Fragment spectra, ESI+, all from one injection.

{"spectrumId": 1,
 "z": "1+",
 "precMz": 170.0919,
 "data": {"56.0501": [663, "C3H6N+"], "58.0658": [222, "C3H8N+"], "59.0611": [904, "C2H7N2+"], "70.0657": [170, "C4H8N+"], "72.0814": [279, "C4H10N+"], "81.0453": [151, "C4H5N2+"], "82.0656": [85, "C5H8N+"], "83.0609": [808, "C4H7N2+"], "84.0449": [198, "C4H6NO+"], "97.0764": [409, "C5H9N2+"], "98.0717": [959, "C4H8N3+"], "99.0556": [82, "C4H7N2O+"], "99.0921": [150, "C5H11N2+"], "100.0873": [90, "C4H10N3+"], "101.0713": [81, "C4H9N2O+"], "111.0919": [134, "C6H11N2+"], "112.0954": 98, "124.0871": [1000, "C6H10N3+"], "125.0711": [191, "C6H9N2O+"], "128.0821": [124, "C5H10N3O+"], "142.0975": [100, "C6H12N3O+"], "170.0920": [245, "C7H12N3O2+ (precursor)"]}}
Interpretation: Composition C7H12N3O2+; not identified further. tR 1084 s.

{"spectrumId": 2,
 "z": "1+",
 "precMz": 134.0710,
 "data": {"53.0393": [12, "C4H5+"], "56.0502": [12, "C3H6N+"], "65.0392": [12, "C5H5+"], "66.0345": [108, "C4H4N+"], "67.0297": [18, "C3H3N2+"], "67.0423": 14, "68.0501": [13, "C4H6N+"], "80.0500": [82, "C5H6N+"], "81.0453": [13, "C4H5N2+"], "90.0343": [10, "C6H4N+"], "91.0294": [8, "C5H3N2+"], "93.0452": [141, "C5H5N2+"], "94.0529": [47, "C5H6N2+•"], "105.0450": [11, "C6H5N2+"], "106.0404": [10, "C5H4N3+"], "106.0530": 9, "107.0607": [189, "C6H7N2+"], "108.0560": [33, "C5H6N3+"], "111.0555": 19, "117.0449": [10, "C7H5N2+"], "125.0711": 31, "134.0713": [1000, "C7H8N3+ (precursor)"]}}
Interpretation: Composition C7H8N3+; not identified further. tR 1085 s.

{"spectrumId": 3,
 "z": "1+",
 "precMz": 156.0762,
 "data": {"56.0502": [286, "C3H6N+"], "58.0658": [107, "C3H8N+"], "59.0611": [135, "C2H7N2+"], "60.0450": [105, "C2H6NO+"], "68.0501": [227, "C4H6N+"], "69.0453": [932, "C3H5N2+"], "70.0658": [137, "C4H8N+"], "71.0610": [334, "C3H7N2+"], "72.0814": [172, "C4H10N+"], "73.0403": [172, "C2H5N2O+"], "81.0452": [96, "C4H5N2+"], "84.0562": [436, "C3H6N3+"], "85.0402": [112, "C3H5N2O+"], "85.0765": [161, "C4H9N2+"], "97.0765": [176, "C5H9N2+"], "98.0969": 227, "110.0716": [1000, "C5H8N3+"], "111.0919": 86, "112.0872": [166, "C5H10N3+"], "113.0712": [184, "C5H9N2O+"], "114.0664": [269, "C4H8N3O+"], "156.0767": [116, "C6H10N3O2+ (precursor)"]}}
Interpretation: Likely formula C6H9N3O2 ([M+H]+, ion C6H10N3O2+). tR 1073 s.
Ranked candidates for C6H9N3O2 [M+H]+: histidine, NC(Cc1c[nH]cn1)C(=O)O 0.13; 3-(1-Pyrazolyl)-alanine, NC(Cn1cccn1)C(=O)O 0.07; 2-(pyrazol-1-ylamino)propanoic acid, CC(Nn1cccn1)C(=O)O 0.07; other 0.73

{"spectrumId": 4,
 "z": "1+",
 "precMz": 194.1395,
 "data": {"56.0501": [376, "C3H6N+"], "68.0501": [195, "C4H6N+"], "69.0453": [202, "C3H5N2+"], "70.0657": [257, "C4H8N+"], "83.0609": [495, "C4H7N2+"], "84.0449": 200, "84.0561": [126, "C3H6N3+"], "84.0814": [144, "C5H10N+"], "95.0608": [187, "C5H7N2+"], "98.0717": [168, "C4H8N3+"], "109.0763": [189, "C6H9N2+"], "110.0715": [687, "C5H8N3+"], "111.0793": 272, "111.0919": [335, "C6H11N2+"], "112.0872": [455, "C5H10N3+"], "114.1028": [127, "C5H12N3+"], "134.0713": [126, "C7H8N3+"], "136.0869": [569, "C7H10N3+"], "151.0978": [487, "C7H11N4+"], "153.1134": [497, "C7H13N4+"], "177.1134": 255, "194.1400": [1000, "C9H16N5+ (precursor)"]}}
Interpretation: Composition C9H16N5+; not identified further. tR 1078 s.

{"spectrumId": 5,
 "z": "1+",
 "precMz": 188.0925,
 "data": {"54.0345": [67, "C3H4N+"], "67.0297": [66, "C3H3N2+"], "79.0296": [210, "C4H3N2+"], "81.0452": [121, "C4H5N2+"], "93.0451": [166, "C5H5N2+"], "105.0449": [98, "C6H5N2+"], "106.0402": [213, "C5H4N3+"], "107.0481": [96, "C5H5N3+•"], "108.0559": [78, "C5H6N3+"], "119.0606": [61, "C7H7N2+"], "120.0558": [497, "C6H6N3+"], "121.0636": [79, "C6H7N3+•"], "122.0714": [79, "C6H8N3+"], "132.0557": [56, "C7H6N3+"], "134.0713": [105, "C7H8N3+"], "141.0658": 84, "146.0713": [145, "C8H8N3+"], "147.0665": [728, "C7H7N4+"], "148.0743": [183, "C7H8N4+•"], "161.0821": [314, "C8H9N4+"], "165.0770": 216, "188.0931": [1000, "C9H10N5+ (precursor)"]}}
Interpretation: Composition C9H10N5+; not identified further. tR 1084 s.

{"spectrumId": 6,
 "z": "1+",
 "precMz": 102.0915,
 "data": {"56.0501": [1000, "C3H6N+"], "57.0341": 20, "57.0535": 23, "57.0705": 23, "58.0658": [67, "C3H8N+"], "59.0610": 361, "60.0451": [835, "C2H6NO+"], "60.0644": 319, "61.0291": 42, "61.0483": 25, "74.0606": [58, "C3H8NO+"], "84.0450": 57, "84.0813": [42, "C5H10N+"], "85.0289": 117, "102.0917": [123, "C5H12NO+ (precursor)"]}}
Interpretation: Composition C5H12NO+; not identified further. tR 1079 s.

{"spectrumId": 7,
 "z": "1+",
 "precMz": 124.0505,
 "data": {"54.0345": [562, "C3H4N+"], "56.0502": [318, "C3H6N+"], "66.0344": [41, "C4H4N+"], "68.0501": [121, "C4H6N+"], "69.0453": [56, "C3H5N2+"], "69.0999": 39, "80.0500": 178, "81.0453": [1000, "C4H5N2+"], "82.0293": [153, "C4H4NO+"], "83.0609": 747, "97.0400": [96, "C4H5N2O+"], "97.0686": 52, "97.0765": 150, "98.9314": 44, "105.9143": 38, "106.0404": [41, "C5H4N3+"], "107.0606": 269, "119.8793": 40, "124.0507": [294, "C5H6N3O+ (precursor)"]}}
Interpretation: Likely formula C5H5N3O ([M+H]+, ion C5H6N3O+). tR 1077 s.
Ranked candidates for C5H5N3O [M+H]+: Pyrazinamide, NC(=O)c1cnccn1 0.38; 1H-furo[2,3-d]imidazol-2-amine, Nc1nc2occc2[nH]1 0.03; other 0.59

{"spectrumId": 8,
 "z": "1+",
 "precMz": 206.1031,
 "data": {"54.0345": [52, "C3H4N+"], "56.0502": [49, "C3H6N+"], "68.0501": [41, "C4H6N+"], "81.0453": [123, "C4H5N2+"], "82.0531": 40, "83.0608": [42, "C4H7N2+"], "95.0608": [65, "C5H7N2+"], "97.0765": 34, "109.0762": 35, "110.0715": [44, "C5H8N3+"], "112.0871": 36, "122.0715": [1000, "C6H8N3+"], "123.0667": [76, "C5H7N4+"], "124.0871": 39, "136.0870": 34, "137.0821": 37, "147.0665": [46, "C7H7N4+"], "163.0978": [45, "C8H11N4+"], "164.0930": [248, "C7H10N5+"], "165.0771": [44, "C7H9N4O+"], "189.1134": 40, "206.1037": [122, "C9H12N5O+ (precursor)"]}}
Interpretation: Composition C9H12N5O+; not identified further. This ion alone may not settle the call. tR 1073 s.

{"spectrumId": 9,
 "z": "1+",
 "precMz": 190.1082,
 "data": {"54.0345": [159, "C3H4N+"], "67.0297": [699, "C3H3N2+"], "68.0500": [137, "C4H6N+"], "80.0500": [604, "C5H6N+"], "81.0452": [417, "C4H5N2+"], "83.0609": [141, "C4H7N2+"], "95.0608": [152, "C5H7N2+"], "105.0451": [119, "C6H5N2+"], "107.0607": [207, "C6H7N2+"], "108.0559": [383, "C5H6N3+"], "110.0715": [363, "C5H8N3+"], "120.0558": [149, "C6H6N3+"], "122.0714": [364, "C6H8N3+"], "124.0870": [255, "C6H10N3+"], "147.0665": [138, "C7H7N4+"], "148.0744": [128, "C7H8N4+•"], "148.0868": [196, "C8H10N3+"], "149.0822": [1000, "C7H9N4+"], "150.0899": [241, "C7H10N4+•"], "163.0978": [237, "C8H11N4+"], "173.0822": [224, "C9H9N4+"], "190.1088": [951, "C9H12N5+ (precursor)"]}}
Interpretation: Composition C9H12N5+; not identified further. tR 1079 s.

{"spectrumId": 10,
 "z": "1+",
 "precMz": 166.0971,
 "data": {"56.0501": 38, "66.0345": 28, "83.0609": [1000, "C4H7N2+"], "97.0764": 29, "107.0607": [87, "C6H7N2+"], "122.0714": 28, "123.0748": 62, "124.0871": [951, "C6H10N3+"], "125.0711": [49, "C6H9N2O+"], "125.0903": 20, "166.0975": [241, "C8H12N3O+ (precursor)"]}}
Interpretation: Composition C8H12N3O+; not identified further. tR 1073 s.

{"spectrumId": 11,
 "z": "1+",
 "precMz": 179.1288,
 "data": {"68.0501": [296, "C4H6N+"], "69.0454": [125, "C3H5N2+"], "81.0453": [46, "C4H5N2+"], "83.0609": 39, "93.0452": 28, "95.0609": [452, "C5H7N2+"], "96.0448": 47, "96.0561": [59, "C4H6N3+"], "97.0400": 42, "110.0716": [105, "C5H8N3+"], "120.0558": [96, "C6H6N3+"], "122.0714": [62, "C6H8N3+"], "136.0869": 25, "137.0822": [1000, "C6H9N4+"], "138.0661": 35, "138.1025": 24, "141.0657": 22, "161.0821": 32, "179.1290": [54, "C9H15N4+ (precursor)"]}}
Interpretation: Composition C9H15N4+; not identified further. tR 1080 s.

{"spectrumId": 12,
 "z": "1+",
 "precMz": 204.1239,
 "data": {"54.0345": [176, "C3H4N+"], "67.0297": [133, "C3H3N2+"], "68.0501": [216, "C4H6N+"], "81.0452": [383, "C4H5N2+"], "83.0609": [148, "C4H7N2+"], "93.0451": [130, "C5H5N2+"], "95.0607": [241, "C5H7N2+"], "107.0606": [141, "C6H7N2+"], "110.0715": [154, "C5H8N3+"], "120.0558": [147, "C6H6N3+"], "121.0761": [144, "C7H9N2+"], "122.0714": [563, "C6H8N3+"], "124.0870": [189, "C6H10N3+"], "134.0713": [130, "C7H8N3+"], "136.0868": [210, "C7H10N3+"], "149.0822": [130, "C7H9N4+"], "161.0820": [205, "C8H9N4+"], "162.0773": [204, "C7H8N5+"], "162.1027": [131, "C9H12N3+"], "163.0977": [574, "C8H11N4+"], "187.0978": [172, "C10H11N4+"], "204.1244": [1000, "C10H14N5+ (precursor)"]}}
Interpretation: Composition C10H14N5+; not identified further. tR 1088 s.

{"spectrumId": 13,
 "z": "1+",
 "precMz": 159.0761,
 "data": {"64.0189": 22, "66.0345": [100, "C4H4N+"], "71.0610": [1000, "C3H7N2+"], "72.0450": [47, "C3H6NO+"], "91.0295": [53, "C5H3N2+"], "105.0451": [57, "C6H5N2+"], "113.0712": [234, "C5H9N2O+"], "118.0402": 76, "132.0557": 98, "136.0505": 30}}
Interpretation: Likely formula C6H10N2O3 ([M+H]+, ion C6H11N2O3+). tR 1075 s.
Ranked candidates for C6H10N2O3 [M+H]+: 5-hydroxyectoine, CC1=NC(C(=O)O)C(O)CN1 0.27; 7-oxo-1,4-diazepane-2-carboxylic acid, O=C1CCNCC(C(=O)O)N1 0.04; other 0.69

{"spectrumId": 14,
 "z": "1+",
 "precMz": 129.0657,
 "data": {"55.0550": [47, "C4H7+"], "56.0502": [68, "C3H6N+"], "58.0659": [70, "C3H8N+"], "59.0611": [1000, "C2H7N2+"], "60.0451": [544, "C2H6NO+"], "61.0113": 50, "67.0297": [323, "C3H3N2+"], "68.0251": 47, "69.0453": [68, "C3H5N2+"], "70.0657": [384, "C4H8N+"], "71.0691": 350, "83.0609": [365, "C4H7N2+"], "85.0401": [53, "C3H5N2O+"], "85.0765": [54, "C4H9N2+"], "86.0799": 56, "87.0558": [193, "C3H7N2O+"], "87.0922": 70, "88.0763": 60, "98.0480": 54, "111.0920": 58, "112.0954": 599, "129.0661": [106, "C5H9N2O2+ (precursor)"]}}
Interpretation: Composition C5H9N2O2+; not identified further. tR 1076 s.

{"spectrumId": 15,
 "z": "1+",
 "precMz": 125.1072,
 "data": {"54.0345": [86, "C3H4N+"], "56.0501": [258, "C3H6N+"], "68.0501": [143, "C4H6N+"], "70.0657": [302, "C4H8N+"], "80.0500": [177, "C5H6N+"], "81.0453": [106, "C4H5N2+"], "82.0486": 121, "82.0531": 86, "82.0657": [525, "C5H8N+"], "83.0609": [620, "C4H7N2+"], "83.0735": 82, "84.0449": 88, "84.0562": 119, "84.0642": 96, "84.0813": [303, "C5H10N+"], "95.0609": [67, "C5H7N2+"], "97.0764": [202, "C5H9N2+"], "107.0606": 65, "108.0640": 73, "108.0810": [277, "C7H10N+"], "110.0841": 86, "125.1074": [1000, "C7H13N2+ (precursor)"]}}
Interpretation: Composition C7H13N2+; not identified further. tR 1087 s.

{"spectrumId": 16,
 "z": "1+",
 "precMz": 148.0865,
 "data": {"53.0393": [24, "C4H5+"], "54.0345": 14, "66.0345": [140, "C4H4N+"], "67.0297": [22, "C3H3N2+"], "67.0422": 20, "68.0501": [21, "C4H6N+"], "80.0500": [119, "C5H6N+"], "94.0657": [22, "C6H8N+"], "95.0607": 13, "105.0451": [18, "C6H5N2+"], "106.0528": 14, "107.0607": [345, "C6H7N2+"], "108.0559": [14, "C5H6N3+"], "108.0685": [68, "C6H8N2+•"], "111.0794": 16, "120.0557": [30, "C6H6N3+"], "121.0635": 21, "121.0762": [94, "C7H9N2+"], "122.0714": [14, "C6H8N3+"], "125.0711": 31, "133.0635": 33, "148.0869": [1000, "C8H10N3+ (precursor)"]}}
Interpretation: Composition C8H10N3+; not identified further. May be an in-source fragment. tR 1080 s.

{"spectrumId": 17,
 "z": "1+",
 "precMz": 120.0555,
 "data": {"51.0100": 7, "52.0189": [174, "C3H2N+"], "53.0267": 23, "54.0345": [26, "C3H4N+"], "59.0610": 7, "66.0345": [81, "C4H4N+"], "67.0297": [16, "C3H3N2+"], "68.0501": 19, "78.0344": [21, "C5H4N+"], "79.0296": [207, "C4H3N2+"], "80.0375": [340, "C4H4N2+•"], "91.0548": 9, "92.0375": 7, "92.0580": 12, "93.0452": [315, "C5H5N2+"], "94.0404": 9, "96.0447": 8, "99.0021": 7, "103.0292": 8, "111.0555": 22, "111.0583": 7, "120.0558": [1000, "C6H6N3+ (precursor)"]}}
Interpretation: Composition C6H6N3+; not identified further. tR 1077 s.

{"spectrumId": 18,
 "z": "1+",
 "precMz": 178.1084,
 "data": {"54.0345": [173, "C3H4N+"], "67.0296": [117, "C3H3N2+"], "68.0501": [265, "C4H6N+"], "69.0453": [181, "C3H5N2+"], "70.0657": [138, "C4H8N+"], "81.0453": [240, "C4H5N2+"], "83.0609": [203, "C4H7N2+"], "95.0608": [455, "C5H7N2+"], "96.0560": [316, "C4H6N3+"], "108.0559": [262, "C5H6N3+"], "109.0763": [174, "C6H9N2+"], "110.0715": [530, "C5H8N3+"], "111.0794": 107, "112.0872": [120, "C5H10N3+"], "120.0558": [175, "C6H6N3+"], "121.0636": [119, "C6H7N3+•"], "135.0665": [358, "C6H7N4+"], "136.0743": [271, "C6H8N4+•"], "136.0869": [769, "C7H10N3+"], "137.0822": [767, "C6H9N4+"], "161.0821": [409, "C8H9N4+"], "178.1087": [1000, "C8H12N5+ (precursor)"]}}
Interpretation: Composition C8H12N5+; not identified further. tR 1086 s.

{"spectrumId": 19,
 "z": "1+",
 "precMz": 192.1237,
 "data": {"56.0502": [144, "C3H6N+"], "68.0501": [173, "C4H6N+"], "69.0453": [105, "C3H5N2+"], "81.0453": [198, "C4H5N2+"], "83.0609": [178, "C4H7N2+"], "95.0608": [165, "C5H7N2+"], "108.0560": [340, "C5H6N3+"], "109.0763": [238, "C6H9N2+"], "110.0715": [524, "C5H8N3+"], "111.0794": 285, "112.0871": [194, "C5H10N3+"], "122.0714": [246, "C6H8N3+"], "124.0871": [166, "C6H10N3+"], "134.0713": [208, "C7H8N3+"], "149.0822": [386, "C7H9N4+"], "150.0775": [141, "C6H8N5+"], "150.0901": [119, "C7H10N4+•"], "150.1026": [216, "C8H12N3+"], "151.0977": [397, "C7H11N4+"], "165.1134": [110, "C8H13N4+"], "175.0978": [202, "C9H11N4+"], "192.1243": [1000, "C9H14N5+ (precursor)"]}}
Interpretation: Composition C9H14N5+; not identified further. tR 1072 s.

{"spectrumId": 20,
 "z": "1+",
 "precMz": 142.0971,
 "data": {"56.0502": [527, "C3H6N+"], "57.0454": [195, "C2H5N2+"], "58.0658": [153, "C3H8N+"], "59.0611": [536, "C2H7N2+"], "59.9309": 362, "70.0657": [734, "C4H8N+"], "71.0610": [161, "C3H7N2+"], "83.0609": [609, "C4H7N2+"], "84.0813": [416, "C5H10N+"], "96.0812": 146, "97.0764": [131, "C5H9N2+"], "98.0717": [355, "C4H8N3+"], "99.0556": [189, "C4H7N2O+"], "100.0509": [357, "C3H6N3O+"], "100.0873": [1000, "C4H10N3+"], "101.0713": [149, "C4H9N2O+"], "111.0919": 340, "112.0871": [512, "C5H10N3+"], "118.9675": 305, "124.0869": [200, "C6H10N3+"], "125.1075": 337, "142.0974": [591, "C6H12N3O+ (precursor)"]}}
Interpretation: Composition C6H12N3O+; not identified further. tR 1080 s.

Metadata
Source: Arabidopsis thaliana
Instrument: Q Exactive
Preparation in this study: Frozen leaves extracted with methanol-water (1:1); C18 reverse-phase UPLC on Thermo Q Exactive, positive ESI, data-dependent MS/MS.
Treatment: wounding
Method: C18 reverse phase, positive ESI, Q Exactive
Setting: ambient light
Genotype: sulfotransferase 2a mutant
Extract: methanol-water (1:1)
Material: leaves
Time: 3 h after wounding
Study: Athaliana WT mutant 0-6h positive mode
MassIVE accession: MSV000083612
